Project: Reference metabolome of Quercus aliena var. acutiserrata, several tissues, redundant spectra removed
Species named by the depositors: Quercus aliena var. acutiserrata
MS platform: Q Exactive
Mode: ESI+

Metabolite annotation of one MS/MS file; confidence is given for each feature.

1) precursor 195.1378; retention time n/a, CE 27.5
55.0550 287 "C4H7+ loss of C8H12O2", 69.0706 609 "C5H9+ loss of C7H10O2", 79.0548 697 "C6H7+ loss of C6H12O2", 81.0705 808 "C6H9+ loss of C6H10O2", 91.0546 431 "C7H7+ loss of C5H12O2", 93.0704 1000 "C7H9+ loss of C5H10O2", 95.0859 392 "C7H11+ loss of C5H8O2", 105.0703 292 "C8H9+ loss of C4H10O2", 107.0494 428 "C7H7O+ loss of C5H12O", 107.0858 643 "C8H11+ loss of C4H8O2", 121.1013 365 "C9H13+ loss of C3H6O2", 131.0855 318 "C10H11+ loss of C2H8O2", 149.1323 279 "C11H17+ loss of CH2O2", 163.0389 935
Interpretation: The ion is C12H19O2+.

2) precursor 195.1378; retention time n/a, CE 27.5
57.0343 416 "C3H5O+ loss of C9H14O", 67.0549 224 "C5H7+ loss of C7H12O2", 69.0706 161 "C5H9+ loss of C7H10O2", 79.0548 272 "C6H7+ loss of C6H12O2", 81.0704 381 "C6H9+ loss of C6H10O2", 93.0703 356 "C7H9+ loss of C5H10O2", 95.0860 375 "C7H11+ loss of C5H8O2", 107.0494 304 "C7H7O+ loss of C5H12O", 107.0858 238 "C8H11+ loss of C4H8O2", 121.1013 254 "C9H13+ loss of C3H6O2", 123.0805 1000 "C8H11O+ loss of C4H8O", 135.1168 166 "C10H15+ loss of C2H4O2", 163.0388 593, 177.1635 194
Interpretation: Ion C12H19O2+, likely [M+H]+ of C12H18O2; structure open.

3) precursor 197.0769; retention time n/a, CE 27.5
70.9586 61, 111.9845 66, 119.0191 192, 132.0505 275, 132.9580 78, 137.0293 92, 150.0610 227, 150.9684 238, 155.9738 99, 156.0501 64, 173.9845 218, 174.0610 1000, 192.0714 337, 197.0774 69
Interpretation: No annotation.

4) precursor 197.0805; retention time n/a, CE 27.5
53.0394 30, 79.0548 34, 95.0496 68 "C6H7O+ loss of C4H6O3", 105.0338 1000 "C7H5O+ loss of C3H8O3", 107.0857 56 "C8H11+ loss of C2H2O4", 123.0441 37, 132.9581 31, 133.1011 57, 135.1168 51, 150.9686 54, 155.9739 32, 173.9847 62, 179.0703 48 "C10H11O3+ loss of H2O", 179.1064 92
Interpretation: Ion C10H13O4+, likely [M+H]+ of C10H12O4; structure open. Class: Benzene and substituted derivatives.
Candidates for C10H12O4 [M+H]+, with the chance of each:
- 0.22 2,3-dihydroxypropyl benzoate, O=C(OCC(O)CO)c1ccccc1
- 0.78 other

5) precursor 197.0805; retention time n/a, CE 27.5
70.9586 48, 95.0495 77 "C6H7O+ loss of C4H6O3", 105.0338 1000 "C7H5O+ loss of C3H8O3", 107.0858 61 "C8H11+ loss of C2H2O4", 111.9846 53, 123.0441 44 "C7H7O2+ loss of C3H6O2", 132.9581 74, 133.1012 54, 150.9687 175, 151.0388 65 "C8H7O3+ loss of C2H6O", 155.9740 73, 173.9847 149, 179.0703 65 "C10H11O3+ loss of H2O", 179.1063 86
Interpretation: Ion C10H13O4+, likely [M+H]+ of C10H12O4; structure open.
Candidates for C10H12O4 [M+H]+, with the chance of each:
- 0.22 2,3-dihydroxypropyl benzoate, O=C(OCC(O)CO)c1ccccc1
- 0.78 other

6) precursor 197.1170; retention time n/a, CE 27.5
57.0707 191 "C4H9+ loss of C7H8O3", 81.0340 181 "C5H5O+ loss of C6H12O2", 81.0705 274 "C6H9+ loss of C5H8O3", 105.0701 144 "C8H9+ loss of C3H8O3", 107.0857 137 "C8H11+ loss of C3H6O3", 109.0649 150 "C7H9O+ loss of C4H8O2", 133.1010 158 "C10H13+ loss of CH2O2 + H2O", 137.0596 171 "C8H9O2+ loss of C3H8O", 141.0545 291 "C7H9O3+ loss of C4H8", 150.9687 193, 151.1117 184 "C10H15O+ loss of CH2O2", 173.9847 194, 179.1065 446 "C11H15O2+ loss of H2O", 197.1171 1000 "C11H17O3+ precursor"
Interpretation: The ion is C11H17O3+.

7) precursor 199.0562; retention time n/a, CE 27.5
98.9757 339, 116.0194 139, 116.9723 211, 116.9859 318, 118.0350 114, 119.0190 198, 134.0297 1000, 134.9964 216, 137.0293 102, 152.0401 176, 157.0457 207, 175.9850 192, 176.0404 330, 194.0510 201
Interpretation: Unknown.

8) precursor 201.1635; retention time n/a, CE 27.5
67.0549 114 "C5H7+ loss of C10H14", 81.0705 29, 91.0547 27, 93.0703 45 "C7H9+ loss of C8H12", 95.0859 1000 "C7H11+ loss of C8H10", 105.0701 45 "C8H9+ loss of C7H12", 107.0858 68 "C8H11+ loss of C7H10", 117.0699 31, 119.0856 45 "C9H11+ loss of C6H10", 121.1012 49 "C9H13+ loss of C6H8", 131.0855 57 "C10H11+ loss of C5H10", 145.1010 105 "C11H13+ loss of C4H8", 159.1167 91 "C12H15+ loss of C3H6", 201.1635 263 "C15H21+ precursor"
Interpretation: The ion is C15H21+.

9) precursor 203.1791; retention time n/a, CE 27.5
67.0549 179 "C5H7+ loss of C10H16", 81.0704 217 "C6H9+ loss of C9H14", 91.0547 178 "C7H7+ loss of C8H16", 93.0703 189 "C7H9+ loss of C8H14", 95.0859 880 "C7H11+ loss of C8H12", 105.0701 570 "C8H9+ loss of C7H14", 107.0858 191 "C8H11+ loss of C7H12", 109.1014 311 "C8H13+ loss of C7H10", 119.0856 331 "C9H11+ loss of C6H12", 121.1013 303 "C9H13+ loss of C6H10", 133.1011 611 "C10H13+ loss of C5H10", 147.1167 455 "C11H15+ loss of C4H8", 188.0828 261, 203.1793 1000 "C15H23+ precursor"
Interpretation: The ion is C15H23+.

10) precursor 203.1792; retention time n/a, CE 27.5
67.0550 133 "C5H7+ loss of C10H16", 81.0704 276 "C6H9+ loss of C9H14", 93.0703 173 "C7H9+ loss of C8H14", 95.0859 400 "C7H11+ loss of C8H12", 105.0702 266 "C8H9+ loss of C7H14", 107.0858 258 "C8H11+ loss of C7H12", 109.1014 234 "C8H13+ loss of C7H10", 119.0856 230 "C9H11+ loss of C6H12", 121.1013 172 "C9H13+ loss of C6H10", 123.1170 92 "C9H15+ loss of C6H8", 133.1012 251 "C10H13+ loss of C5H10", 147.1167 354 "C11H15+ loss of C4H8", 161.1324 128 "C12H17+ loss of C3H6", 203.1793 1000 "C15H23+ precursor"
Interpretation: The ion is C15H23+.

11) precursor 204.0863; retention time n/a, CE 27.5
60.0451 45 "C2H6NO+ loss of C6H8O4", 69.0341 38 "C4H5O+ loss of C4H9NO4", 81.0341 43 "C5H5O+ loss of C3H9NO4", 84.0449 170 "C4H6NO+ loss of C4H8O4", 96.0448 222 "C5H6NO+ loss of C3H8O4", 97.0288 89 "C5H5O2+ loss of C3H9NO3", 98.0604 102 "C5H8NO+ loss of C3H6O4", 109.0287 55 "C6H5O2+ loss of C2H9NO3", 126.0549 308 "C6H8NO2+ loss of C2H6O3", 138.0548 1000 "C7H8NO2+ loss of CH6O3", 144.0653 275 "C6H10NO3+ loss of C2H4O2", 168.0653 138 "C8H10NO3+ loss of 2 H2O", 186.0758 70 "C8H12NO4+ loss of H2O", 204.0863 82 "C8H14NO5+ precursor"
Interpretation: Neutral formula C8H15NO6 ([M+H-H2O]+); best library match N-acetylglucosamine, SMILES O1C(O)C(N=C(C)O)C(O)C(O)C1CO. Could also be N-Acetyl-D-Mannosamine (CC(=O)NC(C=O)C(O)C(O)C(O)CO).

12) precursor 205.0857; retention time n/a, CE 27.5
79.0547 30 "C6H7+ loss of C6H6O3", 91.0546 45 "C7H7+ loss of C5H6O3", 105.0702 96 "C8H9+ loss of C4H4O3", 115.0542 28 "C9H7+ loss of C3H6O3", 131.0492 31 "C9H7O+ loss of C3H6O2", 133.0648 32 "C9H9O+ loss of C3H4O2", 145.0647 45 "C10H9O+ loss of C2H4O2", 145.1009 29, 147.0439 27 "C9H7O2+ loss of C3H6O", 149.0231 36 "C8H5O3+ loss of C4H8", 160.0518 180 "C10H8O2+•", 161.0596 334 "C10H9O2+ loss of C2H4O", 187.0753 41 "C12H11O2+ loss of H2O", 205.0857 1000 "C12H13O3+ precursor"
Interpretation: The ion is C12H13O3+.

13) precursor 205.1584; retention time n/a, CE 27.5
81.0704 734 "C6H9+ loss of C8H12O", 83.0497 310 "C5H7O+ loss of C9H14", 95.0860 382 "C7H11+ loss of C7H10O", 105.0702 595 "C8H9+ loss of C6H12O", 119.0857 560 "C9H11+ loss of C5H10O", 123.1169 654 "C9H15+ loss of C5H6O", 131.0856 381 "C10H11+ loss of C4H10O", 133.1012 392 "C10H13+ loss of C4H8O", 145.1010 764 "C11H13+ loss of C3H8O", 149.0232 294, 173.1324 283 "C13H17+ loss of CH4O", 175.1480 706 "C13H19+ loss of CH2O", 187.1479 483 "C14H19+ loss of H2O", 205.1585 1000 "C14H21O+ precursor"
Interpretation: The ion is C14H21O+.

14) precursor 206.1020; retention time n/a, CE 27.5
73.0290 81 "C3H5O2+ loss of C5H11NO3", 84.0449 139 "C4H6NO+ loss of C4H10O4", 85.0289 91 "C4H5O2+ loss of C4H11NO3", 96.0813 107 "C6H10N+ loss of C2H6O5", 98.0604 119 "C5H8NO+ loss of C3H8O4", 110.0604 126 "C6H8NO+ loss of C2H8O4", 111.0444 88 "C6H7O2+ loss of C2H9NO3", 124.0758 145 "C7H10NO+ loss of CH6O4", 142.0860 93 "C7H12NO2+ loss of CH2O2 + H2O", 152.0704 285 "C8H10NO2+ loss of 3 H2O", 153.0546 131 "C8H9O3+ loss of 2 H2O + NH3", 170.0811 243 "C8H12NO3+ loss of 2 H2O", 188.0915 190 "C8H14NO4+ loss of H2O", 206.1022 1000 "C8H16NO5+ precursor"
Interpretation: The ion is C8H16NO5+.

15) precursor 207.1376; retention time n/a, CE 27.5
67.0550 324 "C5H7+ loss of C8H12O2", 79.0548 539 "C6H7+ loss of C7H12O2", 81.0705 257 "C6H9+ loss of C7H10O2", 91.0547 480 "C7H7+ loss of C6H12O2", 93.0703 1000 "C7H9+ loss of C6H10O2", 95.0497 158 "C6H7O+ loss of C7H12O", 95.0860 240 "C7H11+ loss of C6H8O2", 105.0702 299 "C8H9+ loss of C5H10O2", 107.0858 157 "C8H11+ loss of C5H8O2", 119.0857 185 "C9H11+ loss of C4H8O2", 147.1167 518 "C11H15+ loss of C2H4O2", 161.1323 150 "C12H17+ loss of CH2O2", 171.1168 218 "C13H15+ loss of 2 H2O", 207.1377 454 "C13H19O2+ precursor"
Interpretation: The ion is C13H19O2+.

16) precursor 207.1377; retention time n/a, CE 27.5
67.0549 298 "C5H7+ loss of C8H12O2", 85.0653 107 "C5H9O+ loss of C8H10O", 93.0703 141 "C7H9+ loss of C6H10O2", 95.0859 1000 "C7H11+ loss of C6H8O2", 105.0701 173 "C8H9+ loss of C5H10O2", 107.0857 200 "C8H11+ loss of C5H8O2", 119.0856 258 "C9H11+ loss of C4H8O2", 121.1012 164 "C9H13+ loss of C4H6O2", 123.0804 490 "C8H11O+ loss of C5H8O", 147.1166 161 "C11H15+ loss of C2H4O2", 149.0959 393 "C10H13O+ loss of C3H6O", 161.1323 174 "C12H17+ loss of CH2O2", 189.1272 174 "C13H17O+ loss of H2O", 207.1377 331 "C13H19O2+ precursor"
Interpretation: The ion is C13H19O2+.
Candidates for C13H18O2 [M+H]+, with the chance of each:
- 0.08 4-Oxo-b-ionone, CC(=O)C=CC1=C(C)C(=O)CCC1(C)C
- 0.05 3,5,5-trimethyl-4-[(E)-3-oxobut-1-enyl]cyclohex-2-en-1-one, CC(=O)C=CC1C(C)=CC(=O)CC1(C)C
- 0.87 other

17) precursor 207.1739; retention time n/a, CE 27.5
67.0549 209 "C5H7+ loss of C9H16O", 93.0703 301 "C7H9+ loss of C7H14O", 95.0860 1000 "C7H11+ loss of C7H12O", 105.0702 241 "C8H9+ loss of C6H14O", 107.0858 465 "C8H11+ loss of C6H12O", 112.0874 183, 119.0856 613 "C9H11+ loss of C5H12O", 121.1014 252 "C9H13+ loss of C5H10O", 123.0806 286 "C8H11O+ loss of C6H12", 133.1013 441 "C10H13+ loss of C4H10O", 135.1167 620 "C10H15+ loss of C4H8O", 147.1167 353 "C11H15+ loss of C3H8O", 189.1636 895 "C14H21+ loss of H2O", 207.1754 430 "C14H23O+ precursor"
Interpretation: The ion is C14H23O+.

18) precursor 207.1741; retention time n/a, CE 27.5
67.0549 262 "C5H7+ loss of C9H16O", 93.0704 362 "C7H9+ loss of C7H14O", 95.0860 1000 "C7H11+ loss of C7H12O", 105.0701 419 "C8H9+ loss of C6H14O", 107.0858 632 "C8H11+ loss of C6H12O", 119.0856 598 "C9H11+ loss of C5H12O", 123.0805 463 "C8H11O+ loss of C6H12", 133.1011 443 "C10H13+ loss of C4H10O", 135.1167 784 "C10H15+ loss of C4H8O", 147.1167 468 "C11H15+ loss of C3H8O", 149.0960 400 "C10H13O+ loss of C4H10", 189.1272 273, 189.1635 768 "C14H21+ loss of H2O", 207.1741 598 "C14H23O+ precursor"
Interpretation: The ion is C14H23O+.

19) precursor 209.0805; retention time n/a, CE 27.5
55.0186 200 "C3H3O+ loss of C8H10O3", 91.0547 378 "C7H7+ loss of C4H6O4", 93.0340 249 "C6H5O+ loss of C5H8O3", 93.0703 247 "C7H9+ loss of C4H4O4", 95.0496 201 "C6H7O+ loss of C5H6O3", 103.0546 216 "C8H7+ loss of C3H6O4", 106.0416 706 "C7H6O+•", 121.0649 779 "C8H9O+ loss of C3H4O3", 125.0597 177 "C7H9O2+ loss of C4H4O2", 149.0596 1000 "C9H9O2+ loss of C2H4O2", 153.0908 228 "C9H13O2+ loss of C2O2", 177.0544 487 "C10H9O3+ loss of CH4O", 181.0858 276 "C10H13O3+ loss of CO", 209.0808 320 "C11H13O4+ precursor"
Interpretation: The ion is C11H13O4+.

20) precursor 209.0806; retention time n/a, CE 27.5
91.0547 122 "C7H7+ loss of C4H6O4", 93.0703 80 "C7H9+ loss of C4H4O4", 103.0546 198 "C8H7+ loss of C3H6O4", 107.0495 100 "C7H7O+ loss of C4H6O3", 121.0649 275 "C8H9O+ loss of C3H4O3", 131.0491 285 "C9H7O+ loss of C2H6O3", 134.0361 83, 148.0518 139 "C9H8O2+•", 149.0596 475 "C9H9O2+ loss of C2H4O2", 159.0439 179 "C10H7O2+ loss of CH6O2", 177.0545 1000 "C10H9O3+ loss of CH4O", 191.0701 80 "C11H11O3+ loss of H2O", 194.0573 80, 209.0806 508 "C11H13O4+ precursor"
Interpretation: The ion is C11H13O4+.

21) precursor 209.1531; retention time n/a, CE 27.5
55.0550 594 "C4H7+ loss of C9H14O2", 83.0497 597 "C5H7O+ loss of C8H14O", 83.0860 384 "C6H11+ loss of C7H10O2", 93.0703 380 "C7H9+ loss of C6H12O2", 95.0495 413 "C6H7O+ loss of C7H14O", 107.0857 503 "C8H11+ loss of C5H10O2", 109.0650 869 "C7H9O+ loss of C6H12O", 109.1014 452 "C8H13+ loss of C5H8O2", 133.1010 483 "C10H13+ loss of C3H8O2", 151.1116 506 "C10H15O+ loss of C3H6O", 153.0908 404 "C9H13O2+ loss of C4H8", 167.1428 667 "C11H19O+ loss of C2H2O", 191.1429 454 "C13H19O+ loss of H2O", 209.1534 1000 "C13H21O2+ precursor"
Interpretation: The ion is C13H21O2+.

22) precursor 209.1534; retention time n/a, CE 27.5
81.0704 279 "C6H9+ loss of C7H12O2", 95.0496 530 "C6H7O+ loss of C7H14O", 107.0859 413 "C8H11+ loss of C5H10O2", 109.0650 379 "C7H9O+ loss of C6H12O", 109.1014 182 "C8H13+ loss of C5H8O2", 121.0649 222 "C8H9O+ loss of C5H12O", 121.1012 258 "C9H13+ loss of C4H8O2", 133.1012 1000 "C10H13+ loss of C3H8O2", 135.0804 245 "C9H11O+ loss of C4H10O", 137.0960 697 "C9H13O+ loss of C4H8O", 149.0597 263, 149.1325 186 "C11H17+ loss of C2H4O2", 153.0908 220 "C9H13O2+ loss of C4H8", 209.1533 305 "C13H21O2+ precursor"
Interpretation: The ion is C13H21O2+.

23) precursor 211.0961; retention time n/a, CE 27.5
79.0549 42 "C6H7+ loss of C5H8O4", 91.0547 57 "C7H7+ loss of C4H8O4", 95.0496 66 "C6H7O+ loss of C5H8O3", 105.0702 89 "C8H9+ loss of C3H6O4", 119.0493 52 "C8H7O+ loss of C3H8O3", 123.0441 391 "C7H7O2+ loss of C4H8O2", 123.0804 38, 133.0647 55 "C9H9O+ loss of C2H6O3", 147.0440 47 "C9H7O2+ loss of C2H8O2", 151.0752 248 "C9H11O2+ loss of C2H4O2", 167.0702 158 "C9H11O3+ loss of C2H4O", 179.0701 1000 "C10H11O3+ loss of CH4O", 193.0858 126 "C11H13O3+ loss of H2O", 211.0963 198 "C11H15O4+ precursor"
Interpretation: The ion is C11H15O4+.

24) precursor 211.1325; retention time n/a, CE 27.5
55.0550 408 "C4H7+ loss of C8H12O3", 67.0549 395 "C5H7+ loss of C7H12O3", 79.0548 387 "C6H7+ loss of C6H12O3", 81.0340 1000 "C5H5O+ loss of C7H14O2", 81.0704 579 "C6H9+ loss of C6H10O3", 83.0497 458 "C5H7O+ loss of C7H12O2", 83.0861 378 "C6H11+ loss of C6H8O3", 91.0547 411 "C7H7+ loss of C5H12O3", 95.0495 421 "C6H7O+ loss of C6H12O2", 95.0860 284 "C7H11+ loss of C5H8O3", 105.0702 338 "C8H9+ loss of C4H10O3", 167.0702 646 "C9H11O3+ loss of C3H8", 193.1222 620 "C12H17O2+ loss of H2O", 211.1316 351 "C12H19O3+ precursor"
Interpretation: The ion is C12H19O3+.

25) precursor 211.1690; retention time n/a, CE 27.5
67.0550 90 "C5H7+ loss of C8H16O2", 81.0342 81 "C5H5O+ loss of C8H18O", 81.0705 396 "C6H9+ loss of C7H14O2", 87.0446 63 "C4H7O2+ loss of C9H16", 93.0704 54 "C7H9+ loss of C6H14O2", 95.0860 118 "C7H11+ loss of C6H12O2", 107.0860 66 "C8H11+ loss of C5H12O2", 109.1015 84 "C8H13+ loss of C5H10O2", 123.1170 566 "C9H15+ loss of C4H8O2", 135.1167 79 "C10H15+ loss of C3H8O2", 151.1117 1000 "C10H15O+ loss of C3H8O", 167.0702 364, 179.0702 77, 211.1689 74 "C13H23O2+ precursor"
Interpretation: The ion is C13H23O2+.

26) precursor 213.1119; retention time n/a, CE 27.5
91.0546 251 "C7H7+ loss of C4H10O4", 93.0703 285 "C7H9+ loss of C4H8O4", 105.0702 398 "C8H9+ loss of C3H8O4", 107.0858 669 "C8H11+ loss of C3H6O4", 119.0856 1000 "C9H11+ loss of C2H6O4", 121.1013 284 "C9H13+ loss of C2H4O4", 131.0855 382 "C10H11+ loss of CH6O4", 147.0803 424 "C10H11O+ loss of CH6O3", 149.0960 383 "C10H13O+ loss of CH2O2 + H2O", 165.0909 399 "C10H13O2+ loss of CH4O2", 177.0909 363 "C11H13O2+ loss of 2 H2O", 195.0651 179, 195.1013 394 "C11H15O3+ loss of H2O", 213.1118 502 "C11H17O4+ precursor"
Interpretation: Ion C11H17O4+, likely [M+H]+ of C11H16O4; structure open.

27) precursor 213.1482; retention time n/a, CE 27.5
55.0550 418 "C4H7+ loss of C8H14O3", 67.0550 188 "C5H7+ loss of C7H14O3", 71.0498 466 "C4H7O+ loss of C8H14O2", 79.0548 174 "C6H7+ loss of C6H14O3", 81.0705 222 "C6H9+ loss of C6H12O3", 83.0861 314 "C6H11+ loss of C6H10O3", 97.0652 643 "C6H9O+ loss of C6H12O2", 97.1016 385 "C7H13+ loss of C5H8O3", 107.0494 288 "C7H7O+ loss of C5H14O2", 107.0858 177 "C8H11+ loss of C4H10O3", 125.0962 252 "C8H13O+ loss of C4H8O2", 167.0702 510, 195.1378 375 "C12H19O2+ loss of H2O", 213.1480 1000 "C12H21O3+ precursor"
Interpretation: The ion is C12H21O3+.

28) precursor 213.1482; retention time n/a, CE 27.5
67.0549 767 "C5H7+ loss of C7H14O3", 69.0706 300 "C5H9+ loss of C7H12O3", 79.0548 378 "C6H7+ loss of C6H14O3", 81.0704 1000 "C6H9+ loss of C6H12O3", 91.0546 218 "C7H7+ loss of C5H14O3", 93.0703 750 "C7H9+ loss of C5H12O3", 95.0860 313 "C7H11+ loss of C5H10O3", 107.0858 463 "C8H11+ loss of C4H10O3", 121.1012 373 "C9H13+ loss of C3H8O3", 149.1324 669 "C11H17+ loss of CH2O2 + H2O", 159.1167 229 "C12H15+ loss of 3 H2O", 167.0702 249, 177.1635 263, 195.0650 288
Interpretation: The ion is C12H21O3+.
Candidates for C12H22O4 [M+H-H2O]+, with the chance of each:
- 0.13 Dodecanedioic acid, O=C(O)CCCCCCCCCCC(=O)O
- 0.87 other

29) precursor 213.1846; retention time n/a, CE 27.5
55.0550 120 "C4H7+ loss of C9H18O2", 69.0706 168 "C5H9+ loss of C8H16O2", 81.0704 191 "C6H9+ loss of C7H16O2", 93.0703 166 "C7H9+ loss of C6H16O2", 95.0860 334 "C7H11+ loss of C6H14O2", 99.0808 250 "C6H11O+ loss of C7H14O", 107.0858 355 "C8H11+ loss of C5H14O2", 111.0806 134 "C7H11O+ loss of C6H14O", 121.1013 578, 135.1167 127 "C10H15+ loss of C3H10O2", 167.0703 196, 177.1636 1000 "C13H21+ loss of 2 H2O", 195.1743 158 "C13H23O+ loss of H2O", 213.1846 116 "C13H25O2+ precursor"
Interpretation: The ion is C13H25O2+.

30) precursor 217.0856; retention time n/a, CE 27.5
83.0497 200 "C5H7O+ loss of C8H6O2", 111.0443 253 "C6H7O2+ loss of C7H6O", 128.0621 300 "C10H8+•", 129.0699 548 "C10H9+ loss of C3H4O3", 155.0702 333, 157.0647 645 "C11H9O+ loss of C2H4O2", 171.0804 236 "C12H11O+ loss of CH2O2", 173.0808 267, 174.0675 315 "C11H10O2+•", 175.0752 227 "C11H11O2+ loss of C2H2O", 185.0596 264 "C12H9O2+ loss of CH4O", 189.0908 559 "C12H13O2+ loss of CO", 199.0753 564 "C13H11O2+ loss of H2O", 217.0859 1000 "C13H13O3+ precursor"
Interpretation: The ion is C13H13O3+.

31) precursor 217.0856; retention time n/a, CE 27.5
83.0497 253 "C5H7O+ loss of C8H6O2", 111.0443 361 "C6H7O2+ loss of C7H6O", 128.0620 315 "C10H8+•", 129.0698 607 "C10H9+ loss of C3H4O3", 155.0702 402, 157.0647 727 "C11H9O+ loss of C2H4O2", 171.0803 225 "C12H11O+ loss of CH2O2", 173.0807 348, 174.0674 319 "C11H10O2+•", 175.0752 226 "C11H11O2+ loss of C2H2O", 185.0596 294 "C12H9O2+ loss of CH4O", 189.0909 559 "C12H13O2+ loss of CO", 199.0752 599 "C13H11O2+ loss of H2O", 217.0855 1000 "C13H13O3+ precursor"
Interpretation: The ion is C13H13O3+.

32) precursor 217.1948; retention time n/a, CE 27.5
81.0704 117 "C6H9+ loss of C10H16", 95.0859 341 "C7H11+ loss of C9H14", 105.0701 130 "C8H9+ loss of C8H16", 107.0858 167 "C8H11+ loss of C8H14", 109.1014 235 "C8H13+ loss of C8H12", 111.0442 129, 119.0856 122 "C9H11+ loss of C7H14", 121.1013 175 "C9H13+ loss of C7H12", 123.1170 96 "C9H15+ loss of C7H10", 147.1168 162 "C11H15+ loss of C5H10", 155.0700 160, 161.1323 282 "C12H17+ loss of C4H8", 173.0808 148, 217.1948 1000 "C16H25+ precursor"
Interpretation: The ion is C16H25+.

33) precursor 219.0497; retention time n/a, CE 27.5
61.0292 151 "C2H5O2+ loss of C6H6O5", 71.0135 288 "C3H3O2+ loss of C5H8O5", 75.0447 468 "C3H7O2+ loss of C5H4O5", 87.0445 153 "C4H7O2+ loss of C4H4O5", 89.0240 74 "C3H5O3+ loss of C5H6O4", 93.0702 70, 103.0393 548 "C4H7O3+ loss of C4H4O4", 119.0858 98, 121.1013 106, 131.0339 129 "C5H7O4+ loss of C3H4O3", 133.1010 115, 159.0287 1000 "C6H7O5+ loss of C2H4O2", 203.1430 530, 219.0495 117 "C8H11O7+ precursor"
Interpretation: Ion C8H11O7+, likely [M+H]+ of C8H10O7; structure open.
